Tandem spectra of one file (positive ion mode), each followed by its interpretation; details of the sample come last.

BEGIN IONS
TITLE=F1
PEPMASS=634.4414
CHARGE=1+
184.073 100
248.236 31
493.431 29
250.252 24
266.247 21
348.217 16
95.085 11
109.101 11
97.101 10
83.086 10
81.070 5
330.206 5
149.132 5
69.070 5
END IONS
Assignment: phosphatidylcholine; PC 25:1; C33H64NO8P; [M+H]+. Observed at 22.8 min.
Assigned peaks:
348.217 = C20H30NO4+
330.206 = C20H28NO3+
266.247 = C17H32NO+
250.252 = C17H32N+
248.236 = C17H30N+
184.073 = C5H15NO4P+
149.132 = C11H17+
109.101 = C8H13+
97.101 = C7H13+
95.085 = C7H11+
83.086 = C6H11+
81.070 = C6H9+
69.070 = C5H9+

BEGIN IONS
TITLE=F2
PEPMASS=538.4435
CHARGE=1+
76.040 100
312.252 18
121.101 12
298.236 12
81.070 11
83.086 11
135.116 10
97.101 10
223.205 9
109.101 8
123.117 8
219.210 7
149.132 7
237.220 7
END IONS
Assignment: Composition C32H60NO5+; not identified further. Likely class: Carboxylic acids and derivatives. Observed at 22.2 min.
Assigned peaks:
312.252 = C18H34NO3+
298.236 = C17H32NO3+
237.220 = C16H29O+
223.205 = C15H27O+
219.210 = C16H27+
149.132 = C11H17+
135.116 = C10H15+
123.117 = C9H15+
121.101 = C9H13+
109.101 = C8H13+
97.101 = C7H13+
83.086 = C6H11+
81.070 = C6H9+
76.040 = C2H6NO2+

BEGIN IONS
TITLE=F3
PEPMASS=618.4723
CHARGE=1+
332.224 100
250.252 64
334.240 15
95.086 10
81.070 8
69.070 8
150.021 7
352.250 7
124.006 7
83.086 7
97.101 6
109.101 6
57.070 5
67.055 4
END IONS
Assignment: C34H68NO6S+; most likely C34H67NO6S as [M+H]+. No structure assigned. Likely class: Fatty Acyls. Observed at 22.3 min.
Assigned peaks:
352.250 = C17H38NO4S+
334.240 = C17H36NO3S+
332.224 = C17H34NO3S+
250.252 = C17H32N+
150.021 = C4H8NO3S+
124.006 = C2H6NO3S+
109.101 = C8H13+
97.101 = C7H13+
95.086 = C7H11+
83.086 = C6H11+
81.070 = C6H9+
69.070 = C5H9+
67.055 = C5H7+
57.070 = C4H9+
Chance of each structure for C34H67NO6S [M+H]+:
Flavocristamide A, CC(C)CCCCCCCCCC=CC(O)C(CS(=O)(=O)O)NC(=O)CC(O)CCCCCCCCCCCC(C)C (0.44)
CCCCCCCCCCCCC=CC(O)C(CS(=O)(=O)O)NC(=O)C(O)CCCCCCCCCCCCCCC (0.03)
none of these (0.53)

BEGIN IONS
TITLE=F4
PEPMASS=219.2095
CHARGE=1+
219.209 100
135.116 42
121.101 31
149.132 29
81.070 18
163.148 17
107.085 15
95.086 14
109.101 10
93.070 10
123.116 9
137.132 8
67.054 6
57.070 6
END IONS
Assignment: Composition C16H27+; not identified further. Observed at 22.5 min.
Assigned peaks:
219.209 = C16H27+ precursor
163.148 = C12H19+ loss of C4H8
149.132 = C11H17+ loss of C5H10
137.132 = C10H17+ loss of C6H10
135.116 = C10H15+ loss of C6H12
123.116 = C9H15+ loss of C7H12
121.101 = C9H13+ loss of C7H14
109.101 = C8H13+
107.085 = C8H11+
95.086 = C7H11+
93.070 = C7H9+
81.070 = C6H9+
67.054 = C5H7+
57.070 = C4H9+

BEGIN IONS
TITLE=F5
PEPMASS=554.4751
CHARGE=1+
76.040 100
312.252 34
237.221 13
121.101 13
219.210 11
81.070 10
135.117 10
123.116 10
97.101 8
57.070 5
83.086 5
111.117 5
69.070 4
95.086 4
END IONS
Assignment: Composition C33H64NO5+; not identified further. Likely class: Carboxylic acids and derivatives. Observed at 22.3 min.
Assigned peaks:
312.252 = C18H34NO3+
237.221 = C16H29O+
219.210 = C16H27+
135.117 = C10H15+
123.116 = C9H15+
121.101 = C9H13+
111.117 = C8H15+
97.101 = C7H13+
83.086 = C6H11+
81.070 = C6H9+
76.040 = C2H6NO2+
69.070 = C5H9+
57.070 = C4H9+

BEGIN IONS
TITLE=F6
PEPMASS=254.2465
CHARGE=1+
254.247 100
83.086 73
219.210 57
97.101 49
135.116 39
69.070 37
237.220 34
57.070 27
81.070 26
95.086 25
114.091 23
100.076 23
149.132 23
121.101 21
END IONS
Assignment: Composition C16H32NO+; not identified further. Likely class: Fatty Acyls. Observed at 22.8 min.
Assigned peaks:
254.247 = C16H32NO+ precursor
237.220 = C16H29O+ loss of NH3
219.210 = C16H27+ loss of H2O + NH3
135.116 = C10H15+
121.101 = C9H13+
114.091 = C6H12NO+
100.076 = C5H10NO+
97.101 = C7H13+
95.086 = C7H11+
83.086 = C6H11+
81.070 = C6H9+
69.070 = C5H9+
57.070 = C4H9+

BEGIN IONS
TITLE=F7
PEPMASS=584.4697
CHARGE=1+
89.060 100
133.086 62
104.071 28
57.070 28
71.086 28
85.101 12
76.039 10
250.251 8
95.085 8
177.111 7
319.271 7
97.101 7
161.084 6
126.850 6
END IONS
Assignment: Composition C30H66NO9+; not identified further. Likely class: Organooxygen compounds. Observed at 22.5 min.
Assigned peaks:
177.111 = C8H17O4+
133.086 = C6H13O3+
97.101 = C7H13+
95.085 = C7H11+
89.060 = C4H9O2+
85.101 = C6H13+
71.086 = C5H11+
57.070 = C4H9+

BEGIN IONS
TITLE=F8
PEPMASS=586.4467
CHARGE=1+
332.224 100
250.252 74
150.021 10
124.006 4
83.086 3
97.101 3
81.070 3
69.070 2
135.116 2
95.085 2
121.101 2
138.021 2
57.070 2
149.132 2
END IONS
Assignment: Composition C33H64NO5S+; not identified further. Likely class: Fatty Acyls. Observed at 22.7 min.
Assigned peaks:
332.224 = C17H34NO3S+
250.252 = C17H32N+
150.021 = C4H8NO3S+
Chance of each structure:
CC(C)CCCCCCCCCC=CC(O)C(CS(=O)(=O)O)NC(=O)C(O)CCCCCCCCCCCC(C)C as [M+H-H2O]+ (in silico) (0.17)
CCCCCCC=CCCCCCCCC(=O)NC(CS(=O)(=O)O)C(O)C=CCCCCCCCCCCCC as [M+H]+ (0.06)
none of these (0.77)

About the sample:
Species: Aquimarina amphilecti
MS platform: Q Exactive Plus
Preparation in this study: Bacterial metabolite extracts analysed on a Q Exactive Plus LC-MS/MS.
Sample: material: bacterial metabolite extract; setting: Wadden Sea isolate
Dataset: microbeMASST submission MPI Bremen
